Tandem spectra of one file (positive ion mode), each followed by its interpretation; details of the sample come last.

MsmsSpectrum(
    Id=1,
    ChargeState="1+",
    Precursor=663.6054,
    msms=[(645.5874, 269), (644.5882, 459, "C46H76O+•"), (409.3809, 1000, "C30H49+"), (259.2410, 239, "C19H31+"), (217.1938, 458, "C16H25+"), (205.1942, 310, "C15H25+"), (203.1794, 552, "C15H23+"), (191.1793, 533), (189.1630, 273, "C14H21+"), (177.1640, 372, "C13H21+"), (163.1472, 394), (161.1304, 428), (149.1323, 835), (147.1145, 233), (137.1332, 535), (135.1163, 458), (123.1167, 394), (121.0998, 641), (109.1008, 663, "C8H13+"), (107.0851, 294, "C8H11+"), (95.0852, 540, "C7H11+"), (81.0714, 497)]
)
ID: Ion C46H79O2+, likely [M+H]+ of C46H78O2; structure open. Estimated probability 0.91. RT 1126 s.
Ranked candidates for C46H78O2 [M+H]+: 0.06 C=C(C)C1CCC2(C)CCC3(C)C(CCC4C5(C)CCC(OC(=O)CCCCCCCC=CCCCCCC)C(C)(C)C5CCC43C)C12 (in silico); 0.05 CCCCCCC=CCCCCCCCC(=O)OC1CCC2(C)C(CCC3(C)C2CCC2C4=CC(C)(C)CCC4(C)CCC23C)C1(C)C (in silico); 0.89 none of these

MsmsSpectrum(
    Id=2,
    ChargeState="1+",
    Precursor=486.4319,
    msms=[(486.4297, 75, "precursor"), (469.4034, 106, "C32H53O2+ (loss of NH3)"), (450.4750, 81), (449.4710, 159), (434.4793, 52), (433.4765, 153), (411.3871, 56), (410.3857, 360), (409.3830, 1000, "C30H49+ (loss of C2H7NO2)"), (231.2102, 117, "C17H27+"), (229.1959, 67, "C17H25+"), (177.1630, 59, "C13H21+"), (167.1794, 40, "C12H23+"), (153.1629, 39), (139.1483, 44, "C10H19+"), (137.1326, 39), (125.1321, 73, "C9H17+"), (123.1167, 48), (111.1163, 86, "C8H15+"), (109.1006, 51, "C8H13+"), (97.1013, 94, "C7H13+"), (95.0855, 38)]
)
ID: Ion C32H56NO2+, likely [M+NH4]+ of C32H52O2; structure open. Estimated probability 0.93. RT 1123 s.

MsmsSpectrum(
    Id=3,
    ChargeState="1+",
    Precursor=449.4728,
    msms=[(449.4702, 1000, "precursor"), (432.4634, 154), (431.4598, 455, "C31H59+ (loss of H2O)"), (193.1943, 74, "C14H25+"), (181.1937, 63), (179.1795, 89, "C13H23+"), (167.1786, 68, "C12H23+"), (165.1634, 133, "C12H21+"), (153.1633, 96, "C11H21+"), (151.1476, 147, "C11H19+"), (139.1474, 109, "C10H19+"), (137.1323, 205), (125.1314, 213, "C9H17+"), (123.1163, 300), (111.1164, 341, "C8H15+"), (109.1008, 525, "C8H13+"), (97.1007, 376, "C7H13+"), (95.0854, 405, "C7H11+"), (85.1009, 108, "C6H13+"), (83.0859, 231, "C6H11+"), (81.0705, 113, "C6H9+"), (71.0864, 62, "C5H11+")]
)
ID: Tentative composition C31H61O+. Estimated probability 0.79. RT 1119 s.

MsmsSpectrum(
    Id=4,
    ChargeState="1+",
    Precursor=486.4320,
    msms=[(470.4106, 22), (469.4020, 58, "C32H53O2+ (loss of NH3)"), (450.4751, 23), (449.4700, 55), (411.3894, 58), (410.3852, 354), (409.3829, 1000, "C30H49+ (loss of C2H7NO2)"), (220.2127, 51), (219.2102, 265, "C16H27+"), (217.1947, 36), (205.1950, 45, "C15H25+"), (203.1790, 34), (192.1830, 29), (191.1792, 172), (163.1479, 105), (149.1325, 77), (137.1318, 50), (135.1164, 34), (123.1164, 53), (109.1013, 60, "C8H13+"), (97.1016, 25), (95.0853, 51, "C7H11+")]
)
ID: Ion C32H56NO2+, likely [M+NH4]+ of C32H52O2; structure open. Estimated probability 0.93. RT 1144 s.
Ranked candidates for C32H52O2 [M+NH4]+: 0.19 lupeol acetate, C=C(C)C1CCC2(C)CCC3(C)C(CCC4C5(C)CCC(OC(C)=O)C(C)(C)C5CCC43C)C12; 0.12 taraxasterol acetate, C=C1CCC2(C)CCC3(C)C(CCC4C5(C)CCC(OC(C)=O)C(C)(C)C5CCC43C)C2C1C; 0.09 Germanicol acetate, CC(=O)OC1CCC2(C)C(CCC3(C)C2CCC2C4=CC(C)(C)CCC4(C)CCC23C)C1(C)C; 0.60 none of these

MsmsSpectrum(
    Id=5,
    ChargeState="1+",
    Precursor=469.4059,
    msms=[(469.4039, 645, "precursor"), (410.3865, 315), (409.3831, 849, "C30H49+ (loss of C2H4O2)"), (220.2134, 86), (219.2102, 554, "C16H27+"), (217.1942, 258, "C16H25+"), (215.1793, 80, "C16H23+"), (205.1945, 278, "C15H25+"), (203.1788, 249, "C15H23+"), (192.1824, 163), (191.1793, 1000), (189.1638, 221, "C14H21+"), (163.1477, 289), (161.1321, 78, "C12H17+"), (149.1323, 279), (137.1322, 72), (135.1170, 181), (123.1165, 150), (121.1011, 96), (109.1008, 202, "C8H13+"), (107.0847, 74, "C8H11+"), (95.0856, 107, "C7H11+")]
)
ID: The ion is C32H53O2+. Estimated probability 0.99. RT 1136 s.

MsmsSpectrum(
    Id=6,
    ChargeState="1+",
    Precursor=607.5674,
    msms=[(449.4625, 62), (448.4586, 199), (447.4536, 653, "C31H59O+"), (431.4587, 89, "C31H59+"), (430.4480, 43), (429.4445, 83, "C31H57+"), (427.4313, 51), (151.1470, 65, "C11H19+"), (143.1061, 64, "C8H15O2+"), (142.0941, 84), (141.0906, 1000, "C8H13O2+"), (137.1317, 63), (125.1332, 74, "C9H17+"), (125.0957, 60, "C8H13O+"), (123.1151, 36), (123.0807, 151, "C8H11O+"), (121.1006, 31), (111.1152, 74), (109.0991, 36), (97.1009, 138, "C7H13+"), (95.0859, 240, "C7H11+"), (83.0854, 60, "C6H11+")]
)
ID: The ion is C39H75O4+. Estimated probability 0.97. RT 1143 s.

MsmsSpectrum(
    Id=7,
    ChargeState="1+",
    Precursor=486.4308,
    msms=[(470.4090, 44), (469.4050, 104, "C32H53O2+ (loss of NH3)"), (451.4751, 61), (450.4749, 387), (449.4711, 716), (411.3877, 61), (410.3858, 348), (409.3825, 1000, "C30H49+ (loss of C2H7NO2)"), (219.2092, 87, "C16H27+"), (217.1945, 144, "C16H25+"), (205.1942, 187, "C15H25+"), (203.1795, 107, "C15H23+"), (192.1824, 73), (191.1788, 431), (163.1478, 48), (149.1318, 128), (137.1314, 53), (135.1166, 51), (123.1165, 68), (109.1008, 94, "C8H13+"), (97.1010, 47, "C7H13+"), (95.0858, 77, "C7H11+")]
)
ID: Ion C32H56NO2+, likely [M+NH4]+ of C32H52O2; structure open. Estimated probability 0.96. RT 1132 s.

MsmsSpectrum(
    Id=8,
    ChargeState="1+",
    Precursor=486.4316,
    msms=[(469.4020, 68, "C32H53O2+ (loss of NH3)"), (450.4715, 31), (449.4712, 54), (411.3878, 52), (410.3859, 352), (409.3828, 1000, "C30H49+ (loss of C2H7NO2)"), (220.2127, 42), (219.2101, 229, "C16H27+"), (217.1951, 55, "C16H25+"), (205.1949, 56, "C15H25+"), (203.1792, 52, "C15H23+"), (192.1837, 27), (191.1792, 162), (189.1643, 30), (163.1476, 71), (149.1314, 84), (137.1323, 44), (135.1173, 39), (123.1161, 44), (111.1164, 36), (109.1011, 65, "C8H13+"), (95.0861, 57, "C7H11+")]
)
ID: Ion C32H56NO2+, likely [M+NH4]+ of C32H52O2; structure open. Estimated probability 0.93. RT 1145 s.
Ranked candidates for C32H52O2 [M+NH4]+: 0.19 lupeol acetate, C=C(C)C1CCC2(C)CCC3(C)C(CCC4C5(C)CCC(OC(C)=O)C(C)(C)C5CCC43C)C12; 0.12 taraxasterol acetate, C=C1CCC2(C)CCC3(C)C(CCC4C5(C)CCC(OC(C)=O)C(C)(C)C5CCC43C)C2C1C; 0.09 Germanicol acetate, CC(=O)OC1CCC2(C)C(CCC3(C)C2CCC2C4=CC(C)(C)CCC4(C)CCC23C)C1(C)C; 0.60 none of these

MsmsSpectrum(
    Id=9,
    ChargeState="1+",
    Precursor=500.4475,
    msms=[(500.4421, 72, "precursor"), (483.4185, 68, "C33H55O2+ (loss of NH3)"), (425.4039, 75), (424.3995, 300), (423.3996, 1000, "C31H51+ (loss of C2H7NO2)"), (409.3793, 61), (261.2573, 66, "C19H33+"), (233.2267, 62, "C17H29+"), (231.2118, 75), (229.1956, 65, "C17H25+"), (219.2094, 56, "C16H27+"), (205.1923, 51), (203.1796, 239, "C15H23+"), (191.1789, 121), (189.1630, 121, "C14H21+"), (177.1638, 96, "C13H21+"), (163.1471, 169), (149.1330, 83), (137.1328, 59), (135.1158, 46), (123.1167, 147), (109.1008, 82, "C8H13+")]
)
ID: Ion C33H58NO2+, likely [M+NH4]+ of C33H54O2; structure open. Estimated probability 0.93. RT 1139 s.

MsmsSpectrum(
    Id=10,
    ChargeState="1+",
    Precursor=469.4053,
    msms=[(469.4036, 556, "precursor"), (410.3855, 286), (409.3825, 812, "C30H49+ (loss of C2H4O2)"), (220.2135, 95), (219.2106, 530, "C16H27+"), (217.1949, 253, "C16H25+"), (215.1792, 71, "C16H23+"), (205.1944, 241, "C15H25+"), (203.1791, 251, "C15H23+"), (192.1826, 159), (191.1794, 1000), (189.1634, 220, "C14H21+"), (163.1476, 253), (161.1315, 70, "C12H17+"), (149.1320, 288), (137.1319, 81), (135.1165, 183), (123.1159, 136), (121.1007, 92), (109.1010, 212, "C8H13+"), (107.0855, 76, "C8H11+"), (95.0853, 118, "C7H11+")]
)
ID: The ion is C32H53O2+. Estimated probability 0.99. RT 1134 s.

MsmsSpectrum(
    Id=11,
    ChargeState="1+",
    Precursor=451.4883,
    msms=[(449.4706, 907), (432.4649, 123), (431.4601, 199), (195.2088, 159), (181.1944, 124, "C13H25+"), (169.1949, 115, "C12H25+"), (167.1795, 268, "C12H23+"), (155.1778, 135), (153.1634, 206, "C11H21+"), (139.1464, 342), (137.1331, 133), (127.1473, 125, "C9H19+"), (125.1332, 564, "C9H17+"), (123.1171, 225), (111.1162, 893, "C8H15+"), (109.1005, 340, "C8H13+"), (99.1143, 126), (97.1011, 1000, "C7H13+"), (95.0858, 201, "C7H11+"), (85.1018, 224, "C6H13+"), (83.0858, 372, "C6H11+"), (81.0696, 149, "C6H9+")]
)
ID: Ion C31H63O+, likely [M+H]+ of C31H62O; structure open. Estimated probability 0.90. RT 1122 s.
Ranked candidates for C31H62O [M+H]+: 0.14 16-Hentriacontanone, CCCCCCCCCCCCCCCC(=O)CCCCCCCCCCCCCCC; 0.05 hentriacontan-6-one, CCCCCCCCCCCCCCCCCCCCCCCCCC(=O)CCCCC; 0.04 hentriacontan-3-one, CCCCCCCCCCCCCCCCCCCCCCCCCCCCC(=O)CC; 0.77 none of these

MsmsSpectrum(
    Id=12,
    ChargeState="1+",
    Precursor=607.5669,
    msms=[(449.4709, 44, "C31H61O+"), (448.4605, 102), (447.4547, 298, "C31H59O+"), (445.4467, 80), (431.4644, 85), (429.4385, 71), (427.4281, 188), (355.0727, 42), (163.1441, 32), (149.1301, 40), (143.1071, 53, "C8H15O2+"), (142.0959, 93), (141.0905, 1000, "C8H13O2+"), (125.1311, 62), (125.0974, 56), (123.0806, 168, "C8H11O+"), (111.1161, 86, "C8H15+"), (109.1010, 67, "C8H13+"), (97.0999, 137), (95.0856, 299, "C7H11+"), (83.0873, 62), (81.0688, 59, "C6H9+")]
)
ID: The ion is C39H75O4+. Estimated probability 0.97. RT 1139 s.

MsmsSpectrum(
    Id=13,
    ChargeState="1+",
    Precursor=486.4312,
    msms=[(469.4029, 54, "C32H53O2+ (loss of NH3)"), (449.4736, 95), (433.4775, 49), (411.3895, 69), (410.3856, 350), (409.3817, 1000, "C30H49+ (loss of C2H7NO2)"), (220.2136, 49), (219.2098, 238, "C16H27+"), (217.1946, 60, "C16H25+"), (205.1937, 92, "C15H25+"), (203.1765, 46), (191.1795, 301), (163.1477, 95), (149.1315, 117), (137.1324, 40), (135.1172, 40), (125.1329, 46, "C9H17+"), (123.1167, 60), (111.1175, 69, "C8H15+"), (109.1007, 104, "C8H13+"), (97.1019, 72, "C7H13+"), (95.0851, 88, "C7H11+")]
)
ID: Ion C32H56NO2+, likely [M+NH4]+ of C32H52O2; structure open. Class: Prenol lipids. Estimated probability 0.91. RT 1140 s.
Ranked candidates for C32H52O2 [M+NH4]+: 0.18 lupeol acetate, C=C(C)C1CCC2(C)CCC3(C)C(CCC4C5(C)CCC(OC(C)=O)C(C)(C)C5CCC43C)C12; 0.12 taraxasterol acetate, C=C1CCC2(C)CCC3(C)C(CCC4C5(C)CCC(OC(C)=O)C(C)(C)C5CCC43C)C2C1C; 0.09 Germanicol acetate, CC(=O)OC1CCC2(C)C(CCC3(C)C2CCC2C4=CC(C)(C)CCC4(C)CCC23C)C1(C)C; 0.61 none of these

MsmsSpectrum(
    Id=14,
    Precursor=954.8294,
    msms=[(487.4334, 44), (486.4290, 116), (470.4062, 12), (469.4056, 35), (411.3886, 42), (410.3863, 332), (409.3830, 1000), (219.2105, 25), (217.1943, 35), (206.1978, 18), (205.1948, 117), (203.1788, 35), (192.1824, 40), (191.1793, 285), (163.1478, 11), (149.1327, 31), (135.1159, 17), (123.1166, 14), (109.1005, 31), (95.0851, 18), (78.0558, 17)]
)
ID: Unknown. RT 1150 s.

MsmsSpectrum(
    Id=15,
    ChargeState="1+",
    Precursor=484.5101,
    msms=[(451.4773, 57), (450.4743, 323), (449.4723, 1000, "C31H61O+ (loss of H2O + NH3)"), (433.4757, 196), (432.4634, 64), (431.4602, 182, "C31H59+ (loss of 2 H2O + NH3)"), (410.3851, 99), (409.3824, 477), (335.3663, 47), (191.1789, 62), (167.1788, 51, "C12H23+"), (153.1633, 63, "C11H21+"), (151.1474, 46, "C11H19+"), (139.1479, 67, "C10H19+"), (137.1323, 56), (125.1322, 94, "C9H17+"), (123.1166, 76), (111.1166, 134, "C8H15+"), (109.1009, 113, "C8H13+"), (97.1012, 150, "C7H13+"), (95.0854, 84, "C7H11+"), (83.0857, 68, "C6H11+")]
)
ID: Ion C31H66NO2+, likely [M+NH4]+ of C31H62O2; structure open. Estimated probability 0.94. RT 1118 s.

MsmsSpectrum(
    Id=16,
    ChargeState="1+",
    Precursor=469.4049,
    msms=[(469.4018, 623, "precursor"), (433.2985, 97), (410.3842, 267), (409.3834, 719, "C30H49+ (loss of C2H4O2)"), (220.2105, 90), (219.2102, 489, "C16H27+"), (217.1947, 230, "C16H25+"), (205.1951, 238, "C15H25+"), (203.1785, 216, "C15H23+"), (192.1832, 170), (191.1790, 1000), (189.1630, 168, "C14H21+"), (177.1634, 88, "C13H21+"), (163.1486, 274), (149.1317, 262), (147.1182, 104), (135.1160, 159), (123.1171, 160), (121.1017, 103), (109.1016, 228, "C8H13+"), (107.0854, 104, "C8H11+"), (95.0851, 112, "C7H11+")]
)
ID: The ion is C32H53O2+. Class: Prenol lipids. Estimated probability 0.99. RT 1129 s.

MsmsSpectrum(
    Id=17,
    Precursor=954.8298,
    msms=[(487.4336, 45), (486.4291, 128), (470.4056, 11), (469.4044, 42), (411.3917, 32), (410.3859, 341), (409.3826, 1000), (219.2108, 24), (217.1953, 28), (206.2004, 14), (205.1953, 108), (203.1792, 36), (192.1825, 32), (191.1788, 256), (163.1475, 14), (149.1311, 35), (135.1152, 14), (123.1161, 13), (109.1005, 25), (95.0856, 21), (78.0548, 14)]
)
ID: No confident match or formula. RT 1151 s.

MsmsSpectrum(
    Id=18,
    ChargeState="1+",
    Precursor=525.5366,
    msms=[(523.5890, 78), (523.5209, 70), (469.4012, 60), (450.4727, 230), (449.4686, 1000, "C31H61O+ (loss of C2H8N2O)"), (432.4636, 41), (431.4601, 104, "C31H59+ (loss of C2H10N2O2)"), (409.3822, 148), (255.2327, 51, "C16H31O2+"), (219.2045, 55), (191.1795, 61), (179.1765, 46), (167.1811, 42), (151.1601, 42), (149.1294, 73), (141.1607, 46), (139.1438, 64), (123.1150, 139), (111.1139, 47), (109.1010, 75, "C8H13+"), (97.1021, 101), (95.0830, 75)]
)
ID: The ion is C33H69N2O2+. This ion alone may not settle the call. Estimated probability 0.91. RT 1118 s.

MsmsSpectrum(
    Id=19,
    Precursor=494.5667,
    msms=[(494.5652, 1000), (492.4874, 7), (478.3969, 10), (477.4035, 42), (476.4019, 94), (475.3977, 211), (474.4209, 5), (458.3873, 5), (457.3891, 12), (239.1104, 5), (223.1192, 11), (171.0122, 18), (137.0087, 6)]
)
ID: No annotation. RT 1126 s.

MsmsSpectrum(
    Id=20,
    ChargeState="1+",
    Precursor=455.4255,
    msms=[(455.4241, 1000, "precursor"), (438.4169, 58), (437.4119, 185, "C32H53+ (loss of H2O)"), (357.3115, 45), (299.2730, 46, "C22H35+"), (247.2411, 64, "C18H31+"), (233.2260, 140, "C17H29+"), (219.2099, 81, "C16H27+"), (207.1756, 61), (205.1934, 74), (203.1827, 47), (191.1789, 507), (177.1638, 80, "C13H21+"), (163.1483, 113), (161.1317, 78, "C12H17+"), (149.1321, 142), (137.1321, 82), (135.1151, 99), (123.1163, 113), (121.1030, 122), (109.1012, 93, "C8H13+"), (95.0864, 111)]
)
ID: The ion is C32H55O+. Estimated probability 0.99. RT 1130 s.

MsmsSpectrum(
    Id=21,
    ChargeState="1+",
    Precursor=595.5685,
    msms=[(449.4604, 44), (448.4583, 340), (447.4565, 1000, "C31H59O+"), (437.4363, 27), (434.4433, 65), (433.4391, 183, "C30H57O+"), (430.4457, 52), (429.4443, 118), (415.4263, 45), (307.2997, 50, "C21H39O+"), (165.1636, 27), (151.1466, 47), (149.1332, 35), (137.1317, 46), (123.1163, 55), (121.1015, 33), (111.1156, 48), (109.1012, 92, "C8H13+"), (97.1010, 97, "C7H13+"), (95.0857, 84, "C7H11+"), (83.0857, 53, "C6H11+"), (81.0701, 48, "C6H9+")]
)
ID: The ion is C38H75O4+. Estimated probability 0.98. RT 1147 s.

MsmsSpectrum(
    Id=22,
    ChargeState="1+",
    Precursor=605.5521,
    msms=[(573.4860, 101), (449.4615, 60), (448.4584, 350), (447.4556, 1000, "C31H59O+"), (430.4489, 57), (429.4450, 167, "C31H57+"), (335.2571, 422, "C21H35O3+"), (313.2731, 394, "C19H37O3+"), (261.2207, 92, "C18H29O+"), (151.1473, 39), (141.0906, 270, "C8H13O2+"), (137.1310, 44), (135.1172, 44), (123.1160, 60), (123.0802, 210, "C8H11O+"), (121.1019, 51), (111.1162, 58, "C8H15+"), (109.1007, 91, "C8H13+"), (97.1006, 71, "C7H13+"), (95.0854, 176, "C7H11+"), (83.0852, 50, "C6H11+"), (81.0702, 63, "C6H9+")]
)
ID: Tentative composition C39H73O4+. Estimated probability 0.65. RT 1128 s.

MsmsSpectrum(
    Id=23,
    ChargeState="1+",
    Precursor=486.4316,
    msms=[(469.4037, 61, "C32H53O2+ (loss of NH3)"), (449.4731, 41), (433.4757, 29), (411.3881, 48), (410.3863, 343), (409.3824, 1000, "C30H49+ (loss of C2H7NO2)"), (220.2151, 48), (219.2101, 274, "C16H27+"), (217.1929, 45), (205.1932, 38), (203.1786, 25), (192.1822, 27), (191.1787, 183), (163.1476, 110), (149.1323, 71), (137.1319, 39), (135.1172, 27), (123.1164, 45), (111.1165, 29), (109.1008, 66, "C8H13+"), (97.1012, 35), (95.0853, 46, "C7H11+")]
)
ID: Ion C32H56NO2+, likely [M+NH4]+ of C32H52O2; structure open. Estimated probability 0.92. RT 1142 s.
Ranked candidates for C32H52O2 [M+NH4]+: 0.19 lupeol acetate, C=C(C)C1CCC2(C)CCC3(C)C(CCC4C5(C)CCC(OC(C)=O)C(C)(C)C5CCC43C)C12; 0.12 taraxasterol acetate, C=C1CCC2(C)CCC3(C)C(CCC4C5(C)CCC(OC(C)=O)C(C)(C)C5CCC43C)C2C1C; 0.09 Germanicol acetate, CC(=O)OC1CCC2(C)C(CCC3(C)C2CCC2C4=CC(C)(C)CCC4(C)CCC23C)C1(C)C; 0.60 none of these

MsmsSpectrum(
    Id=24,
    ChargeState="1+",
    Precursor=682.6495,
    msms=[(425.3753, 80, "C30H49O+"), (411.3936, 97), (410.3854, 316), (409.3824, 1000, "C30H49+"), (407.3659, 58), (271.2417, 66, "C20H31+"), (259.2405, 75, "C19H31+"), (257.2279, 65), (219.2090, 53), (217.1942, 134, "C16H25+"), (205.1957, 118, "C15H25+"), (203.1791, 100, "C15H23+"), (191.1793, 427), (189.1648, 59), (177.1638, 69, "C13H21+"), (163.1465, 75), (149.1322, 123), (137.1321, 115), (135.1167, 82), (123.1175, 118), (109.1011, 143, "C8H13+"), (95.0858, 84, "C7H11+")]
)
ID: Ion C46H84NO2+, likely [M+NH4]+ of C46H80O2; structure open. Estimated probability 0.93. RT 1148 s.

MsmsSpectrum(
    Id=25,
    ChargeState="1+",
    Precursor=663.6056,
    msms=[(409.3831, 382, "C30H49+"), (408.3707, 312), (407.3665, 1000, "C30H47+"), (219.2097, 295, "C16H27+"), (217.1943, 272, "C16H25+"), (203.1790, 446, "C15H23+"), (201.1652, 238), (191.1785, 806), (189.1642, 463, "C14H21+"), (187.1488, 242, "C14H19+"), (177.1634, 276, "C13H21+"), (163.1474, 625), (161.1313, 447, "C12H17+"), (149.1325, 541), (147.1188, 310), (135.1160, 368), (133.1013, 286, "C10H13+"), (123.1165, 424), (121.1012, 454), (109.1000, 472), (107.0854, 315, "C8H11+"), (95.0854, 437, "C7H11+")]
)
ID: Ion C46H79O2+, likely [M+H]+ of C46H78O2; structure open. Estimated probability 0.90. RT 1148 s.
Ranked candidates for C46H78O2 [M+H]+: 0.06 C=C(C)C1CCC2(C)CCC3(C)C(CCC4C5(C)CCC(OC(=O)CCCCCCCC=CCCCCCC)C(C)(C)C5CCC43C)C12 (in silico); 0.05 CCCCCCC=CCCCCCCCC(=O)OC1CCC2(C)C(CCC3(C)C2CCC2C4=CC(C)(C)CCC4(C)CCC23C)C1(C)C (in silico); 0.89 none of these

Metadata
Source given for the study: eudicotyledons
MS platform: Maxis II q-TOF
Preparation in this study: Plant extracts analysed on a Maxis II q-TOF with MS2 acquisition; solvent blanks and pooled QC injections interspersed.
Dataset: Various plant parts
